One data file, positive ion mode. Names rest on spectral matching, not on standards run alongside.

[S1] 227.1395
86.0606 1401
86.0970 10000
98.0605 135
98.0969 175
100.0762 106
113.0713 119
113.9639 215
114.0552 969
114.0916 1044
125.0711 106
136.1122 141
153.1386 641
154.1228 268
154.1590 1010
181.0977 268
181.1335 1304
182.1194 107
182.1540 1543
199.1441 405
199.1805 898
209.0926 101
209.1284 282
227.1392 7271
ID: Likely formula C11H18N2O3 ([M+H]+, ion C11H19N2O3+). Class: Carboxylic acids and derivatives. Eluted at 8 s.
Assigned peaks: m/z 86.0606 C4H8NO+; m/z 86.0970 C5H12N+; m/z 114.0552 C5H8NO2+; m/z 114.0916 C6H12NO+; m/z 153.1386 C9H17N2+ (loss of C2H2O3); m/z 181.1335 C10H17N2O+ (loss of CH2O2); m/z 199.1441 C10H19N2O2+ (loss of CO); m/z 227.1392 precursor
Chance of each structure for C11H18N2O3 [M+H]+: 0.15 cyclo(L-Leu-L-4-Hyp), CC(C)CC1NC(=O)C2CC(O)CN2C1=O; 0.11 CC(C)CC1NC(=O)C2C(O)CCN2C1=O; 0.06 CCC(C)C1NC(=O)C2CC(O)CN2C1=O; 0.04 CCC(C)C1NC(=O)C2C(O)CCN2C1=O; 0.03 CC(C)CC1N=C(O)C2CCC(O)N2C1=O; 0.61 none of these

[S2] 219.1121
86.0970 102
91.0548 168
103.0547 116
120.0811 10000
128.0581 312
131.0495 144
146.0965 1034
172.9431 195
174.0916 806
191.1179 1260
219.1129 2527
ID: The ion is C12H15N2O2+. Eluted at 11 s.
Assigned peaks: m/z 120.0811 C8H10N+ (loss of C4H5NO2); m/z 146.0965 C10H12N+ (loss of C2H3NO2); m/z 174.0916 C11H12NO+ (loss of CH3NO); m/z 191.1179 C11H15N2O+ (loss of CO); m/z 219.1129 precursor
Chance of each structure for C12H14N2O2 [M+H]+: 0.28 Cyclo(L-Phe-Ala), CC1NC(=O)C(Cc2ccccc2)NC1=O; 0.72 none of these

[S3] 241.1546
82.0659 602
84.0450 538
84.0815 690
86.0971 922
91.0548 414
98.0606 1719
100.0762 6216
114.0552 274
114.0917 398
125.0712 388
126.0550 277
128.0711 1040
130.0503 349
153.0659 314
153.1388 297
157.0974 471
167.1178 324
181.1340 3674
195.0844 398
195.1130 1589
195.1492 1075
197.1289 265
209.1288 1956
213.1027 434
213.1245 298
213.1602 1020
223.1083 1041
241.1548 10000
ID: Likely formula C12H20N2O3 ([M+H]+, ion C12H21N2O3+). Eluted at 16 s.
Assigned peaks: m/z 82.0659 C5H8N+; m/z 84.0450 C4H6NO+; m/z 84.0815 C5H10N+; m/z 86.0971 C5H12N+; m/z 91.0548 C7H7+; m/z 98.0606 C5H8NO+; m/z 100.0762 C5H10NO+; m/z 114.0552 C5H8NO2+; m/z 114.0917 C6H12NO+; m/z 125.0712 C6H9N2O+; m/z 126.0550 C6H8NO2+; m/z 128.0711 C6H10NO2+; m/z 130.0503 C5H8NO3+; m/z 153.0659 C7H9N2O2+ (loss of C5H12O); m/z 153.1388 C9H17N2+ (loss of C3H4O3); m/z 157.0974 C7H13N2O2+ (loss of C5H8O); m/z 167.1178 C9H15N2O+ (loss of C3H6O2); m/z 181.1340 C10H17N2O+ (loss of C2H4O2); m/z 195.1130 C10H15N2O2+ (loss of C2H6O); m/z 195.1492 C11H19N2O+ (loss of CH2O2); m/z 197.1289 C10H17N2O2+ (loss of C2H4O); m/z 209.1288 C11H17N2O2+ (loss of CH4O); m/z 213.1245 C10H17N2O3+ (loss of C2H4); m/z 213.1602 C11H21N2O2+ (loss of CO); m/z 241.1548 precursor
Chance of each structure for C12H20N2O3 [M+H]+: 0.21 Gallaecimonamide B, COC12CCCN1C(=O)C(CC(C)C)NC2=O; 0.13 Methylcordysinin A, COC1CCC2C(=O)NC(CC(C)C)C(=O)N12; 0.66 none of these

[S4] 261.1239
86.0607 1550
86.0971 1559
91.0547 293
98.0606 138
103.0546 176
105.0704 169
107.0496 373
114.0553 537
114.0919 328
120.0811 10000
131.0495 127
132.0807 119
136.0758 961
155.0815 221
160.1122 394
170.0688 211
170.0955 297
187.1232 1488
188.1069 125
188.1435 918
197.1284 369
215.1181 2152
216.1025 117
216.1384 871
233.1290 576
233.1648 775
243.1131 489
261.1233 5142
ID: Likely formula C14H16N2O3 ([M+H]+, ion C14H17N2O3+). Eluted at 17 s.
Assigned peaks: m/z 86.0607 C4H8NO+; m/z 86.0971 C5H12N+; m/z 114.0553 C5H8NO2+; m/z 120.0811 C8H10N+; m/z 136.0758 C8H10NO+; m/z 187.1232 C12H15N2+ (loss of C2H2O3); m/z 215.1181 C13H15N2O+ (loss of CH2O2); m/z 233.1290 C13H17N2O2+ (loss of CO); m/z 243.1131 C14H15N2O2+ (loss of H2O); m/z 261.1233 precursor
Chance of each structure for C14H16N2O3 [M+H]+: 0.26 cyclo(Phe-4-Hyp), O=C1C(Cc2ccccc2)N=C(O)C2CC(O)CN12; 0.10 cyclo(-L-Phe-D-6-Hyp), O=C1C(Cc2ccccc2)N=C(O)C2(O)CCCN12; 0.04 3S-hydroxylcyclo(S-Pro-S-Phe), O=C1NC(Cc2ccccc2)C(=O)N2C(O)CCC12; 0.60 none of these

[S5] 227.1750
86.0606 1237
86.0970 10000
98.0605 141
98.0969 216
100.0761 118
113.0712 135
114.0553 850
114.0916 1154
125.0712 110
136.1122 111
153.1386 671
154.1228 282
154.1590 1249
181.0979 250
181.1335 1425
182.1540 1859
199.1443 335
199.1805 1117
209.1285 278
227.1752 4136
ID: The ion is C12H23N2O2+. Class: Carboxylic acids and derivatives. Eluted at 17 s.
Assigned peaks: m/z 86.0606 C4H8NO+; m/z 86.0970 C5H12N+; m/z 114.0553 C5H8NO2+; m/z 114.0916 C6H12NO+; m/z 153.1386 C9H17N2+ (loss of C3H6O2); m/z 154.1590 C10H20N+ (loss of C2H3NO2); m/z 181.1335 C10H17N2O+ (loss of C2H6O); m/z 182.1540 C11H20NO+ (loss of CH3NO); m/z 199.1805 C11H23N2O+ (loss of CO); m/z 227.1752 precursor

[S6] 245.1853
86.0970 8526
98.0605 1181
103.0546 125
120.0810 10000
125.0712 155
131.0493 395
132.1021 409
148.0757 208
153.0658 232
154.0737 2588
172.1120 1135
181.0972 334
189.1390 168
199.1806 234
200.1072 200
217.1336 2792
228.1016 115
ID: Likely formula C12H24N2O3 ([M+H]+, ion C12H25N2O3+). Eluted at 17 s.
Assigned peaks: m/z 86.0970 C5H12N+; m/z 98.0605 C5H8NO+; m/z 120.0810 C8H10N+; m/z 132.1021 C6H14NO2+
Chance of each structure for C12H24N2O3 [M+H]+: 0.08 Isoleucylisoleucine, CCC(C)C(N)C(=O)NC(C(=O)O)C(C)CC; 0.06 H-Leu-Ile-OH, CCC(C)C(NC(=O)C(N)CC(C)C)C(=O)O; 0.05 Leucylleucine, CC(C)CC(N)C(=O)NC(CC(C)C)C(=O)O; 0.04 H-Ile-Leu-OH, CCC(C)C(N)C(=O)NC(CC(C)C)C(=O)O; 0.77 none of these

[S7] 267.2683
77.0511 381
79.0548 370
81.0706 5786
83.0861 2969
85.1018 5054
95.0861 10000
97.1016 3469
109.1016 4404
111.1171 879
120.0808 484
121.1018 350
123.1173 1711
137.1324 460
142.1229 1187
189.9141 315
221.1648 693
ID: The ion is C18H35O+. Eluted at 18 s.
Assigned peaks: m/z 81.0706 C6H9+; m/z 83.0861 C6H11+; m/z 85.1018 C6H13+; m/z 95.0861 C7H11+; m/z 97.1016 C7H13+; m/z 109.1016 C8H13+; m/z 111.1171 C8H15+; m/z 123.1173 C9H15+; m/z 137.1324 C10H17+
Chance of each structure for C18H36O2 [M+H-H2O]+: 0.10 stearic acid, CCCCCCCCCCCCCCCCCC(=O)O; 0.90 none of these

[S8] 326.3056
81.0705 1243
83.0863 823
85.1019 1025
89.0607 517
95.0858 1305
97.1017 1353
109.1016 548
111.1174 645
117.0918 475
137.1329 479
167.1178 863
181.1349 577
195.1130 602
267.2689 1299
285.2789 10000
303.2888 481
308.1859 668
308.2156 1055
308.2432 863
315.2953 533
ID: The ion is C20H40NO2+. Eluted at 19 s.
Assigned peaks: m/z 81.0705 C6H9+; m/z 83.0863 C6H11+; m/z 85.1019 C6H13+; m/z 95.0858 C7H11+; m/z 97.1017 C7H13+; m/z 109.1016 C8H13+; m/z 111.1174 C8H15+; m/z 117.0918 C6H13O2+; m/z 137.1329 C10H17+; m/z 267.2689 C18H35O+ (loss of C2H5NO); m/z 285.2789 C18H37O2+ (loss of C2H3N)

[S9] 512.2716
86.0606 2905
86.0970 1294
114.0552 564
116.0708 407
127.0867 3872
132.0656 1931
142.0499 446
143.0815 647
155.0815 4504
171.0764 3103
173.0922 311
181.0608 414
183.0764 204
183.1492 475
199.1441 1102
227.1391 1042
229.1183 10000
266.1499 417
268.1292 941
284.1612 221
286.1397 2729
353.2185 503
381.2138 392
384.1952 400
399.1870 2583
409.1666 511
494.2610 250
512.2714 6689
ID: Likely formula C23H37N5O8 ([M+H]+, ion C23H38N5O8+). Eluted at 22 s.
Assigned peaks: m/z 86.0606 C4H8NO+; m/z 86.0970 C5H12N+; m/z 114.0552 C5H8NO2+; m/z 116.0708 C5H10NO2+; m/z 127.0867 C6H11N2O+; m/z 132.0656 C5H10NO3+; m/z 142.0499 C6H8NO3+; m/z 143.0815 C6H11N2O2+; m/z 155.0815 C7H11N2O2+; m/z 171.0764 C7H11N2O3+; m/z 181.0608 C8H9N2O3+; m/z 183.1492 C10H19N2O+; m/z 199.1441 C10H19N2O2+; m/z 227.1391 C11H19N2O3+; m/z 229.1183 C10H17N2O4+; m/z 266.1499 C13H20N3O3+; m/z 268.1292 C12H18N3O4+; m/z 286.1397 C12H20N3O5+; m/z 399.1870 C17H27N4O7+; m/z 512.2714 precursor

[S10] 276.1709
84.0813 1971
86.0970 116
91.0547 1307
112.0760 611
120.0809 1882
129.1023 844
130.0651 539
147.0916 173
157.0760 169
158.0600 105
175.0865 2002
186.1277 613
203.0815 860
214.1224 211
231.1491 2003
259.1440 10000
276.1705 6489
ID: The ion is C15H22N3O2+. Class: Carboxylic acids and derivatives. Eluted at 22 s.
Assigned peaks: m/z 84.0813 C5H10N+; m/z 91.0547 C7H7+; m/z 112.0760 C6H10NO+; m/z 120.0809 C8H10N+; m/z 129.1023 C6H13N2O+; m/z 130.0651 C9H8N+; m/z 175.0865 C10H11N2O+; m/z 186.1277 C13H16N+ (loss of C2H6N2O2); m/z 203.0815 C11H11N2O2+ (loss of C4H11N); m/z 231.1491 C14H19N2O+ (loss of CH3NO); m/z 259.1440 C15H19N2O2+ (loss of NH3); m/z 276.1705 precursor
Chance of each structure for C15H21N3O2 [M+H]+: 0.41 3-(4-aminobutyl)-6-benzylpiperazine-2,5-dione, NCCCCC1NC(=O)C(Cc2ccccc2)NC1=O; 0.59 none of these

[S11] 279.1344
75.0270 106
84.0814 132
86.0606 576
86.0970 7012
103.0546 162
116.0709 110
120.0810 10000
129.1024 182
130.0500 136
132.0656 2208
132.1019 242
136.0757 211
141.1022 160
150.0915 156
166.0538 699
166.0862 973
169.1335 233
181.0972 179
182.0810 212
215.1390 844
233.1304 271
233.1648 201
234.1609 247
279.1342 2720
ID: The ion is C14H19N2O4+. Another ion of the same compound would help confirm this. Eluted at 22 s.
Assigned peaks: m/z 86.0606 C4H8NO+; m/z 86.0970 C5H12N+; m/z 120.0810 C8H10N+; m/z 132.0656 C5H10NO3+; m/z 166.0862 C9H12NO2+; m/z 279.1342 precursor

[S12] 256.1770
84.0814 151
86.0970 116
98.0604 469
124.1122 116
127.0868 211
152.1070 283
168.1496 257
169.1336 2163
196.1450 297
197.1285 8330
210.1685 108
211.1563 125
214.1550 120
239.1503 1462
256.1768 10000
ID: Likely formula C11H21N5O2 ([M+H]+, ion C11H22N5O2+). Eluted at 24 s.
Assigned peaks: m/z 98.0604 C5H8NO+; m/z 169.1336 C9H17N2O+ (loss of C2H5N3O); m/z 197.1285 C10H17N2O2+ (loss of CH5N3); m/z 239.1503 C11H19N4O2+ (loss of NH3); m/z 256.1768 precursor
Chance of each structure for C11H21N5O2 [M+H]+: 0.18 CC(C)C1NC(=O)C(CCCNC(=N)N)NC1=O (in silico); 0.82 none of these

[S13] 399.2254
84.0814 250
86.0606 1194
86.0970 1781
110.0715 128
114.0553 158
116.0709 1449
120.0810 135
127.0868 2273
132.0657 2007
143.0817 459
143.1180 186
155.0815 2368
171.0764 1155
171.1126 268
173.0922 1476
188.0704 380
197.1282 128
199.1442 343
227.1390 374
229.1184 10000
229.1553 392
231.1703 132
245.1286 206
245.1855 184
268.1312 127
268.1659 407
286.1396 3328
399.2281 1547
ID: Likely formula C18H30N4O6 ([M+H]+, ion C18H31N4O6+). Eluted at 24 s.
Assigned peaks: m/z 86.0606 C4H8NO+; m/z 86.0970 C5H12N+; m/z 116.0709 C5H10NO2+; m/z 127.0868 C6H11N2O+; m/z 132.0657 C5H10NO3+; m/z 143.0817 C6H11N2O2+; m/z 155.0815 C7H11N2O2+; m/z 171.0764 C7H11N2O3+; m/z 173.0922 C7H13N2O3+; m/z 229.1184 C10H17N2O4+; m/z 268.1659 C13H22N3O3+; m/z 286.1396 C12H20N3O5+; m/z 399.2281 precursor

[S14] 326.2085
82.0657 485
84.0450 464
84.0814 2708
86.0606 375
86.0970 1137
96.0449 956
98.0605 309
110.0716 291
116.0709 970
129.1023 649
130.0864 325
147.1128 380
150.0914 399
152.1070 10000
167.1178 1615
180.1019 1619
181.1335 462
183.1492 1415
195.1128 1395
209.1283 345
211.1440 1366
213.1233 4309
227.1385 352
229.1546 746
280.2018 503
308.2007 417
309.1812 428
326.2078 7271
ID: The ion is C16H28N3O4+. Eluted at 24 s.
Assigned peaks: m/z 82.0657 C5H8N+; m/z 84.0450 C4H6NO+; m/z 84.0814 C5H10N+; m/z 86.0970 C5H12N+; m/z 96.0449 C5H6NO+; m/z 116.0709 C5H10NO2+; m/z 129.1023 C6H13N2O+; m/z 152.1070 C9H14NO+; m/z 167.1178 C9H15N2O+; m/z 180.1019 C10H14NO2+; m/z 181.1335 C10H17N2O+; m/z 183.1492 C10H19N2O+; m/z 195.1128 C10H15N2O2+; m/z 211.1440 C11H19N2O2+; m/z 213.1233 C10H17N2O3+; m/z 229.1546 C11H21N2O3+ (loss of C5H7NO); m/z 280.2018 C15H26N3O2+ (loss of CH2O2); m/z 309.1812 C16H25N2O4+ (loss of NH3); m/z 326.2078 precursor
Chance of each structure for C16H27N3O4 [M+H]+: 0.15 Leu-Pro-Pro, CC(C)CC(N)C(=O)N1CCCC1C(=O)N1CCCC1C(=O)O; 0.06 Ile-Pro-Pro, CCC(C)C(N)C(=O)N1CCCC1C(=O)N1CCCC1C(=O)O; 0.04 Pro-Ile-Pro, CCC(C)C(NC(=O)C1CCCN1)C(=O)N1CCCC1C(=O)O; 0.75 none of these

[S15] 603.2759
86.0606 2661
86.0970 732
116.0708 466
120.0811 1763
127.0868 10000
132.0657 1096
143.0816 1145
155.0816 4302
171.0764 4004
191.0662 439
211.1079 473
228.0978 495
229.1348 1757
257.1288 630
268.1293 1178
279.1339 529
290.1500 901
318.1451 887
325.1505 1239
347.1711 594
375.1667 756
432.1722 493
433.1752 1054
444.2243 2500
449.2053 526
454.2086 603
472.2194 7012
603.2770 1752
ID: Likely formula C28H38N6O9 ([M+H]+, ion C28H39N6O9+). Eluted at 25 s.
Assigned peaks: m/z 86.0606 C4H8NO+; m/z 86.0970 C5H12N+; m/z 116.0708 C5H10NO2+; m/z 120.0811 C8H10N+; m/z 127.0868 C6H11N2O+; m/z 132.0657 C5H10NO3+; m/z 143.0816 C6H11N2O2+; m/z 155.0816 C7H11N2O2+; m/z 171.0764 C7H11N2O3+; m/z 191.0662 C6H11N2O5+; m/z 211.1079 C10H15N2O3+; m/z 228.0978 C9H14N3O4+; m/z 229.1348 C14H17N2O+; m/z 257.1288 C15H17N2O2+; m/z 268.1293 C12H18N3O4+; m/z 290.1500 C15H20N3O3+; m/z 318.1451 C16H20N3O4+; m/z 432.1722 C16H26N5O9+; m/z 433.1752 C25H25N2O5+; m/z 472.2194 C23H30N5O6+; m/z 603.2770 precursor
Chance of each structure for C28H38N6O9 [M+H]+: 0.17 NCC(=O)N1CCCC1C(=O)N1CC(O)CC1C(=O)NCC(=O)NC(Cc1ccccc1)C(=O)N1CC(O)CC1C(=O)O (in silico); 0.03 NCC(=O)N1CCCC1C(=O)NC(Cc1ccc(O)cc1)C(=O)NCC(=O)N1CCCC1C(=O)N1CC(O)CC1C(=O)O; 0.80 none of these

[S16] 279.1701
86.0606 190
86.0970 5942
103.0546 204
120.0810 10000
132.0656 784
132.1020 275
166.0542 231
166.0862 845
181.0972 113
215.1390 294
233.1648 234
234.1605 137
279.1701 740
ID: The ion is C15H23N2O3+. Eluted at 25 s.
Assigned peaks: m/z 86.0970 C5H12N+; m/z 120.0810 C8H10N+; m/z 132.0656 C5H10NO3+; m/z 166.0862 C9H12NO2+; m/z 279.1701 precursor

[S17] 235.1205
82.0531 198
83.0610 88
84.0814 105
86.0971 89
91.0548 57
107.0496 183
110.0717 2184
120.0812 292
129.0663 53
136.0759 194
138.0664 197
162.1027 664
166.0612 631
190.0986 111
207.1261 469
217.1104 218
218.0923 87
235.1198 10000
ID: Level 3: C11H14N4O2 | [M+H]+ | Cyclo(his-pro) or isomer | O=C1NC(Cc2cnc[nH]2)C(=O)N2CCCC12. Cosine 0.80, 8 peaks. Eluted at 31 s.
Assigned peaks: m/z 110.0717 C5H8N3+; m/z 138.0664 C6H8N3O+ (loss of C5H7NO); m/z 162.1027 C9H12N3+ (loss of C2H3NO2); m/z 166.0612 C7H8N3O2+ (loss of C4H7N); m/z 190.0986 C10H12N3O+ (loss of CH3NO); m/z 235.1198 precursor

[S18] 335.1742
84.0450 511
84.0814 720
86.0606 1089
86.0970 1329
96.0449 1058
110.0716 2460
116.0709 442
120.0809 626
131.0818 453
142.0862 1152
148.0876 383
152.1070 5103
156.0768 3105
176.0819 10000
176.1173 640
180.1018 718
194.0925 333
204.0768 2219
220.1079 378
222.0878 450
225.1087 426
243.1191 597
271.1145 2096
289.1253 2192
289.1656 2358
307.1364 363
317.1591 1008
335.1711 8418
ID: The ion is C16H23N4O4+. Class: Carboxylic acids and derivatives. Eluted at 34 s.
Assigned peaks: m/z 84.0450 C4H6NO+; m/z 84.0814 C5H10N+; m/z 86.0606 C4H8NO+; m/z 86.0970 C5H12N+; m/z 96.0449 C5H6NO+; m/z 110.0716 C5H8N3+; m/z 116.0709 C5H10NO2+; m/z 120.0809 C8H10N+; m/z 131.0818 C5H11N2O2+; m/z 142.0862 C7H12NO2+; m/z 152.1070 C9H14NO+; m/z 156.0768 C6H10N3O2+; m/z 176.0819 C9H10N3O+; m/z 180.1018 C10H14NO2+; m/z 204.0768 C10H10N3O2+; m/z 222.0878 C10H12N3O3+; m/z 289.1656 C15H21N4O2+ (loss of CH2O2); m/z 335.1711 precursor

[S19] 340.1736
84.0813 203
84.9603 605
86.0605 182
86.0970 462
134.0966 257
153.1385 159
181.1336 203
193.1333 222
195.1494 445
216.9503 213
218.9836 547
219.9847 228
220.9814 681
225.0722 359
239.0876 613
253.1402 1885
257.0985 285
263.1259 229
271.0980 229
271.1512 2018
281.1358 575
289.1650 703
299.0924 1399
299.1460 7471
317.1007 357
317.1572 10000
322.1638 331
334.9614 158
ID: No annotation. Eluted at 37 s.

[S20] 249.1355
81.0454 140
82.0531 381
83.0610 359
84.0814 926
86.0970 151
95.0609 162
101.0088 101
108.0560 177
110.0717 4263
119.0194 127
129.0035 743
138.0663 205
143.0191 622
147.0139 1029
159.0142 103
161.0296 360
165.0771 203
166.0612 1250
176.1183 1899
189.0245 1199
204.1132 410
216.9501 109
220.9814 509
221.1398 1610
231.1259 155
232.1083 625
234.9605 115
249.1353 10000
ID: The ion is C12H17N4O2+. Eluted at 38 s.
Assigned peaks: m/z 83.0610 C4H7N2+; m/z 84.0814 C5H10N+; m/z 108.0560 C5H6N3+; m/z 110.0717 C5H8N3+; m/z 138.0663 C6H8N3O+; m/z 165.0771 C7H9N4O+ (loss of C5H8O); m/z 166.0612 C7H8N3O2+ (loss of C5H9N); m/z 176.1183 C10H14N3+ (loss of C2H3NO2); m/z 204.1132 C11H14N3O+ (loss of CH3NO); m/z 232.1083 C12H14N3O2+ (loss of NH3); m/z 249.1353 precursor

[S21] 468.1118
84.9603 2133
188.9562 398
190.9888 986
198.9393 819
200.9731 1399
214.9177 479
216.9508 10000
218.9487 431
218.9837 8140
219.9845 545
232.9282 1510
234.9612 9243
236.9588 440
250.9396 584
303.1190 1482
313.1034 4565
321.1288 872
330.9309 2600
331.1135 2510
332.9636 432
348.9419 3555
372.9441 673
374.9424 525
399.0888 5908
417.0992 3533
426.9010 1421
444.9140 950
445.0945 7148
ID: Not annotated. Eluted at 39 s.

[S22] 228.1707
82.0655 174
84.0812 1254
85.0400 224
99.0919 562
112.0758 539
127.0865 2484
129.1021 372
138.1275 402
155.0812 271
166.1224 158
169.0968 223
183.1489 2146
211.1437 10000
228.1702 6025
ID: Likely formula C11H21N3O2 ([M+H]+, ion C11H22N3O2+). Eluted at 41 s.
Assigned peaks: m/z 84.0812 C5H10N+; m/z 99.0919 C5H11N2+; m/z 112.0758 C6H10NO+; m/z 127.0865 C6H11N2O+; m/z 138.1275 C9H16N+ (loss of C2H6N2O2); m/z 183.1489 C10H19N2O+ (loss of CH3NO); m/z 211.1437 C11H19N2O2+ (loss of NH3); m/z 228.1702 precursor
Chance of each structure for C11H21N3O2 [M+H]+: 0.18 3-(4-aminobutyl)-6-propan-2-ylpiperazine-2,5-dione, CC(C)C1NC(=O)C(CCCCN)NC1=O (in silico); 0.82 none of these

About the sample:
Sample origin: Alteromonas
Acquired on: Q Exactive
Extract: PPL SPE, not acidified
Medium: iron-supplemented medium
Genotype: wild type
Project: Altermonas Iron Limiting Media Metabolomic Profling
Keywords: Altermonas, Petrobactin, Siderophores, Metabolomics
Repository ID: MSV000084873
